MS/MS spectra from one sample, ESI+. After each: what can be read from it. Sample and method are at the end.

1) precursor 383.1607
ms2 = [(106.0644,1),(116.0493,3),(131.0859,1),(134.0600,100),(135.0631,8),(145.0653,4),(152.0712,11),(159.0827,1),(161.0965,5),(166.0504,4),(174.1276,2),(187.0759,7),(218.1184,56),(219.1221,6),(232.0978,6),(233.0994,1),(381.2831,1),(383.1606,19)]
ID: Likely formula C21H22N2O5 ([M+H]+, ion C21H23N2O5+). Estimated probability 0.95. RT = 7.2 min.
Fragment ions: 134.0600: C8H8NO+ | 152.0712: C8H10NO2+ | 161.0965: C11H13O+ | 187.0759: C12H11O2+ | 218.1184: C13H16NO2+ | 383.1606: precursor

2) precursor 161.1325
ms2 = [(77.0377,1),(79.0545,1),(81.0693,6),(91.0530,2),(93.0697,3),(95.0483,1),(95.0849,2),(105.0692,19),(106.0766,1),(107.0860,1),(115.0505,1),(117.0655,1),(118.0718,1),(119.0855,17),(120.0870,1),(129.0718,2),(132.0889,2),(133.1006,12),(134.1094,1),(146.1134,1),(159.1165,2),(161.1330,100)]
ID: The ion is C12H17+. Estimated probability 0.99. RT = 6.6 min.
Fragment ions: 77.0377: C6H5+ (C6H12 lost) | 79.0545: C6H7+ (C6H10 lost) | 81.0693: C6H9+ (C6H8 lost) | 93.0697: C7H9+ (C5H8 lost) | 95.0849: C7H11+ (C5H6 lost) | 105.0692: C8H9+ (C4H8 lost) | 107.0860: C8H11+ (C4H6 lost) | 119.0855: C9H11+ (C3H6 lost) | 133.1006: C10H13+ (C2H4 lost) | 161.1330: precursor

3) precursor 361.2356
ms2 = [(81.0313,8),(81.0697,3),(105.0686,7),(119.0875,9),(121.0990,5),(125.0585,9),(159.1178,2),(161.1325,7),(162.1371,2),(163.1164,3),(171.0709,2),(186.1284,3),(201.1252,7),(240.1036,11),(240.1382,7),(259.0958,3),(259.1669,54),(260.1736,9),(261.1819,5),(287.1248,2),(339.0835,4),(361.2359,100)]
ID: Likely formula C20H34O4 ([M+Na]+, ion C20H34NaO4+). Likely class: Prenol lipids. Estimated probability 0.92. RT = 6.5 min.
Fragment ions: 81.0313: C3H6NaO+ | 81.0697: C6H9+ | 161.1325: C12H17+ | 201.1252: C12H18NaO+ | 259.1669: C15H24NaO2+ | 261.1819: C15H26NaO2+ | 361.2359: precursor

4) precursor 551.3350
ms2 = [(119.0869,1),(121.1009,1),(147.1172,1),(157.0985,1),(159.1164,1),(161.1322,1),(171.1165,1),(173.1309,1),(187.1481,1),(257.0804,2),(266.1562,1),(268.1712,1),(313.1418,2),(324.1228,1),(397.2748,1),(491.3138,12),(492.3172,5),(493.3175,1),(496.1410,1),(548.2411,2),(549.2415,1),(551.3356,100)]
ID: Likely formula C32H48O6 ([M+Na]+, ion C32H48NaO6+). Estimated probability 0.94. RT = 7.5 min.
Fragment ions: 121.1009: C9H13+ | 147.1172: C11H15+ | 159.1164: C12H15+ | 161.1322: C12H17+ | 171.1165: C13H15+ | 187.1481: C14H19+ | 257.0804: C15H13O4+ | 397.2748: C26H37O3+ | 491.3138: C30H44NaO4+ (C2H4O2 lost) | 551.3356: precursor

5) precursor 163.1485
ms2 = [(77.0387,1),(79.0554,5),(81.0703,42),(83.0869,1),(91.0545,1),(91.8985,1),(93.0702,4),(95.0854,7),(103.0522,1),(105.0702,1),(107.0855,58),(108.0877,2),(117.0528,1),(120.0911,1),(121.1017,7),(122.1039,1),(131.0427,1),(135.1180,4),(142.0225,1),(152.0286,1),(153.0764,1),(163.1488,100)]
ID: The ion is C12H19+. Estimated probability 1.00. RT = 7.0 min.
Fragment ions: 81.0703: C6H9+ (C6H10 lost) | 93.0702: C7H9+ (C5H10 lost) | 95.0854: C7H11+ (C5H8 lost) | 107.0855: C8H11+ (C4H8 lost) | 121.1017: C9H13+ (C3H6 lost) | 163.1488: precursor

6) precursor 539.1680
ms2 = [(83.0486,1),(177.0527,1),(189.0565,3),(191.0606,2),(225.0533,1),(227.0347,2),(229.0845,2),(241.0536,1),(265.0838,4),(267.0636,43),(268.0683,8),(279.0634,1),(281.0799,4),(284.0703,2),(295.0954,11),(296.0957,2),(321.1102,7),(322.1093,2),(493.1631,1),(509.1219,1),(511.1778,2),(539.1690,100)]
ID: Likely formula C30H28O8 ([M+Na]+, ion C30H28NaO8+). Estimated probability 0.93. RT = 7.4 min.
Fragment ions: 227.0347: C13H7O4+ | 265.0838: C15H14NaO3+ | 267.0636: C14H12NaO4+ | 281.0799: C17H13O4+ | 295.0954: C18H15O4+ | 321.1102: C18H18NaO4+ | 539.1690: precursor

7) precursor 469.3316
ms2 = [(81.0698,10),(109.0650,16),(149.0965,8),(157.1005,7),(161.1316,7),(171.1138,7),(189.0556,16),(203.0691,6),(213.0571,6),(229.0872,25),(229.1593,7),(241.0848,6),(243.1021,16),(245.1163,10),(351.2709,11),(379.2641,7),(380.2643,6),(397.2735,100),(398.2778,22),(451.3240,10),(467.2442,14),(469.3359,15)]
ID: The ion is C30H45O4+. Estimated probability 0.98. RT = 7.5 min.
Fragment ions: 81.0698: C6H9+ | 109.0650: C7H9O+ | 149.0965: C10H13O+ | 157.1005: C12H13+ | 161.1316: C12H17+ | 229.1593: C16H21O+ | 241.0848: C15H13O3+ | 243.1021: C15H15O3+ | 245.1163: C15H17O3+ | 379.2641: C26H35O2+ (C4H10O2 lost) | 397.2735: C26H37O3+ (C4H8O lost) | 469.3359: precursor

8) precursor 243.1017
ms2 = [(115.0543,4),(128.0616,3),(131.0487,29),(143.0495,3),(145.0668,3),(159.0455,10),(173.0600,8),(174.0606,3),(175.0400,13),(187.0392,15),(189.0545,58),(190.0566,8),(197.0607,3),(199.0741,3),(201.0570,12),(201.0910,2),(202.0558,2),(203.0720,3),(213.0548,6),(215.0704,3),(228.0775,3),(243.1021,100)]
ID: The ion is C15H15O3+. Estimated probability 1.00. RT = 7.2 min.
Fragment ions: 115.0543: C9H7+ | 131.0487: C9H7O+ | 143.0495: C10H7O+ | 173.0600: C11H9O2+ (C4H6O lost) | 187.0392: C11H7O3+ (C4H8 lost) | 189.0545: C11H9O3+ (C4H6 lost) | 201.0910: C13H13O2+ (C2H2O lost) | 213.0548: C13H9O3+ (C2H6 lost) | 215.0704: C13H11O3+ (C2H4 lost) | 243.1021: precursor

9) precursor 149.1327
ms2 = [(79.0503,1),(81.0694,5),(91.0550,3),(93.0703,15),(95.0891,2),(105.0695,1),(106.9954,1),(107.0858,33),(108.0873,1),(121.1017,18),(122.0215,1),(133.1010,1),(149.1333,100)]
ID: The ion is C11H17+. Estimated probability 1.00. RT = 6.9 min.
Fragment ions: 81.0694: C6H9+ (C5H8 lost) | 91.0550: C7H7+ (C4H10 lost) | 93.0703: C7H9+ (C4H8 lost) | 107.0858: C8H11+ (C3H6 lost) | 121.1017: C9H13+ (C2H4 lost) | 149.1333: precursor

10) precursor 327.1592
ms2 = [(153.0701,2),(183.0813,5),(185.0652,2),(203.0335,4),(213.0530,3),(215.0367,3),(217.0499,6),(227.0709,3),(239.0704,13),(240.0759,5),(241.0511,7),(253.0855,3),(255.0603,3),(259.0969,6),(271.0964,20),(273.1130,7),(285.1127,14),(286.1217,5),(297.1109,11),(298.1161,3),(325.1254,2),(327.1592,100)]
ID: Likely formula C20H22O4 ([M+H]+, ion C20H23O4+). Estimated probability 0.96. RT = 7.5 min.
Chance of each structure for C20H22O4 [M+H]+: Dentatin, C=CC(C)(C)c1c2c(c(OC)c3ccc(=O)oc13)C=CC(C)(C)O2 (0.29) | C=CC(C)(C)c1c(OC)c2c(c3ccc(=O)oc13)OC(C)(C)C=C2 (0.17) | other (0.54)
Fragment ions: 153.0701: C12H9+ | 183.0813: C13H11O+ | 203.0335: C11H7O4+ | 217.0499: C12H9O4+ | 227.0709: C14H11O3+ | 239.0704: C15H11O3+ (C5H12O lost) | 253.0855: C16H13O3+ (C4H10O lost) | 259.0969: C15H15O4+ (C5H8 lost) | 271.0964: C16H15O4+ (C4H8 lost) | 273.1130: C16H17O4+ (C4H6 lost) | 285.1127: C17H17O4+ (C3H6 lost) | 297.1109: C18H17O4+ (C2H6 lost) | 327.1592: precursor

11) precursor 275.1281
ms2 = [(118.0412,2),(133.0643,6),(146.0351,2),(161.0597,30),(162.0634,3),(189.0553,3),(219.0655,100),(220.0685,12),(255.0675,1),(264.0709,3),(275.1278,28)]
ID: Likely formula C16H18O4 ([M+H]+, ion C16H19O4+). Estimated probability 0.92. RT = 6.7 min.
Chance of each structure for C16H18O4 [M+H]+: Coumurrayin, COc1cc(OC)c2ccc(=O)oc2c1CC=C(C)C (0.12) | other (0.88)
Fragment ions: 133.0643: C9H9O+ | 161.0597: C10H9O2+ | 219.0655: C12H11O4+ (C4H8 lost) | 275.1278: precursor

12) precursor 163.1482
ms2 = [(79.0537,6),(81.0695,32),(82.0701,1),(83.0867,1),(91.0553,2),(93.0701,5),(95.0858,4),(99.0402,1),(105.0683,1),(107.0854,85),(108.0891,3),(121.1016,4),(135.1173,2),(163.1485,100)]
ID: The ion is C12H19+. Estimated probability 1.00. RT = 7.3 min.
Fragment ions: 79.0537: C6H7+ (C6H12 lost) | 81.0695: C6H9+ (C6H10 lost) | 93.0701: C7H9+ (C5H10 lost) | 95.0858: C7H11+ (C5H8 lost) | 107.0854: C8H11+ (C4H8 lost) | 121.1016: C9H13+ (C3H6 lost) | 163.1485: precursor

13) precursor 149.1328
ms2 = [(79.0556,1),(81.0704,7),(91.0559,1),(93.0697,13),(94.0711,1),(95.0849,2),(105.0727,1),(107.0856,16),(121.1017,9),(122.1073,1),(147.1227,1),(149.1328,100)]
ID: The ion is C11H17+. Estimated probability 1.00. RT = 6.9 min.
Fragment ions: 81.0704: C6H9+ (C5H8 lost) | 93.0697: C7H9+ (C4H8 lost) | 95.0849: C7H11+ (C4H6 lost) | 107.0856: C8H11+ (C3H6 lost) | 121.1017: C9H13+ (C2H4 lost) | 149.1328: precursor

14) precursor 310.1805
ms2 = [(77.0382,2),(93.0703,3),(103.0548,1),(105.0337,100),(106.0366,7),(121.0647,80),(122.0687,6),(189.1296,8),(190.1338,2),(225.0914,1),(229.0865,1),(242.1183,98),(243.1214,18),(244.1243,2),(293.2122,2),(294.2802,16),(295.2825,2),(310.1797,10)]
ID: The ion is C20H24NO2+. Likely class: Benzene and substituted derivatives. Estimated probability 1.00. RT = 6.5 min.
Fragment ions: 105.0337: C7H5O+ | 121.0647: C8H9O+ | 242.1183: C15H16NO2+ (C5H8 lost) | 310.1797: precursor

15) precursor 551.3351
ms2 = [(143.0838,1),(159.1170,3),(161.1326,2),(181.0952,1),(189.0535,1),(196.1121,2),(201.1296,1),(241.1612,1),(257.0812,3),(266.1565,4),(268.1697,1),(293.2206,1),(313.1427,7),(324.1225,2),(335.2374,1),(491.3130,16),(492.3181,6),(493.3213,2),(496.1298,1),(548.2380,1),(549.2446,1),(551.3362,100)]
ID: The ion is C32H48NaO6+. Estimated probability 0.92. RT = 7.5 min.
Fragment ions: 159.1170: C12H15+ | 161.1326: C12H17+ | 257.0812: C15H13O4+ | 313.1427: C19H21O4+ | 335.2374: C24H31O+ | 491.3130: C30H44NaO4+ (C2H4O2 lost) | 551.3362: precursor

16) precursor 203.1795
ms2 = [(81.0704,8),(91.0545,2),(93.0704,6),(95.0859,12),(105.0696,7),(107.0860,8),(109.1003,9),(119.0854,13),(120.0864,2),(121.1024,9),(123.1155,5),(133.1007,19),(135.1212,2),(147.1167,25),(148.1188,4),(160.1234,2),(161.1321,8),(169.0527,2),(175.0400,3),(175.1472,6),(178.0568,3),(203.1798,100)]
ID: The ion is C15H23+. Estimated probability 1.00. RT = 6.8 min.
Fragment ions: 81.0704: C6H9+ | 91.0545: C7H7+ | 93.0704: C7H9+ | 95.0859: C7H11+ | 105.0696: C8H9+ (C7H14 lost) | 107.0860: C8H11+ (C7H12 lost) | 109.1003: C8H13+ (C7H10 lost) | 119.0854: C9H11+ (C6H12 lost) | 133.1007: C10H13+ (C5H10 lost) | 147.1167: C11H15+ (C4H8 lost) | 161.1321: C12H17+ (C3H6 lost) | 175.1472: C13H19+ (C2H4 lost) | 203.1798: precursor

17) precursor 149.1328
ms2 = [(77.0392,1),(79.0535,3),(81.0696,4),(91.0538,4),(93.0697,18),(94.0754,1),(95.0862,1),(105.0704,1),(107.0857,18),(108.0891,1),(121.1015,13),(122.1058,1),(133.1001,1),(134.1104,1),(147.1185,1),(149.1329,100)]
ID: The ion is C11H17+. Estimated probability 1.00. RT = 6.8 min.
Fragment ions: 79.0535: C6H7+ (C5H10 lost) | 81.0696: C6H9+ (C5H8 lost) | 91.0538: C7H7+ (C4H10 lost) | 93.0697: C7H9+ (C4H8 lost) | 95.0862: C7H11+ (C4H6 lost) | 107.0857: C8H11+ (C3H6 lost) | 121.1015: C9H13+ (C2H4 lost) | 149.1329: precursor

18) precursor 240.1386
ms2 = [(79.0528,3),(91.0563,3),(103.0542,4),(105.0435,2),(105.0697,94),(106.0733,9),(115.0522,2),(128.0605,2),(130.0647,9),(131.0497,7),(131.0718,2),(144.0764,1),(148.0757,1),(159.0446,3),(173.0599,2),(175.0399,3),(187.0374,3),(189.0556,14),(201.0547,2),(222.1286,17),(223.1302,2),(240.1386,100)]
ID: Likely formula C16H17NO ([M+H]+, ion C16H18NO+). Estimated probability 0.98. RT = 7.2 min.
Chance of each structure for C16H17NO [M+H]+: 1-phenyl-2-(2-phenylethylamino)ethanone, O=C(CNCCc1ccccc1)c1ccccc1 (0.32) | other (0.68)
Fragment ions: 103.0542: C8H7+ | 105.0697: C8H9+ | 130.0647: C9H8N+ | 131.0497: C9H7O+ | 222.1286: C16H16N+ (H2O lost) | 240.1386: precursor

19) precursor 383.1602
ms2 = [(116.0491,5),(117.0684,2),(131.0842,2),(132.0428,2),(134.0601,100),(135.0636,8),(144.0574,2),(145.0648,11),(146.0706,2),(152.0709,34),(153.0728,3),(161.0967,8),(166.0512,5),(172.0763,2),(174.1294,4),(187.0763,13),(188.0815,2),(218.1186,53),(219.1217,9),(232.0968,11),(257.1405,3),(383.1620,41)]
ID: Likely formula C21H22N2O5 ([M+H]+, ion C21H23N2O5+). Estimated probability 0.94. RT = 7.1 min.
Fragment ions: 116.0491: C8H6N+ | 134.0601: C8H8NO+ | 145.0648: C10H9O+ | 152.0709: C8H10NO2+ | 161.0967: C11H13O+ | 232.0968: C13H14NO3+ | 383.1620: precursor

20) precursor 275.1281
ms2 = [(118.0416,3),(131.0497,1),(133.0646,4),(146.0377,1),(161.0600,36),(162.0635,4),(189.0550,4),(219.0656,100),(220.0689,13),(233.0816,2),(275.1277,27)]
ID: Likely formula C16H18O4 ([M+H]+, ion C16H19O4+). Likely class: Coumarins and derivatives. Estimated probability 0.92. RT = 6.7 min.
Chance of each structure for C16H18O4 [M+H]+: Coumurrayin, COc1cc(OC)c2ccc(=O)oc2c1CC=C(C)C (0.12) | other (0.88)
Fragment ions: 133.0646: C9H9O+ | 161.0600: C10H9O2+ | 189.0550: C11H9O3+ (C5H10O lost) | 219.0656: C12H11O4+ (C4H8 lost) | 275.1277: precursor

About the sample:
Organism or sample type: Citrus sinensis
Instrument: maXis 4G
Preparation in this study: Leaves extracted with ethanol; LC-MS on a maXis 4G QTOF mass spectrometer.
Extract: ethanol
Method: maXis 4G LC-MS
Material: leaf
Study: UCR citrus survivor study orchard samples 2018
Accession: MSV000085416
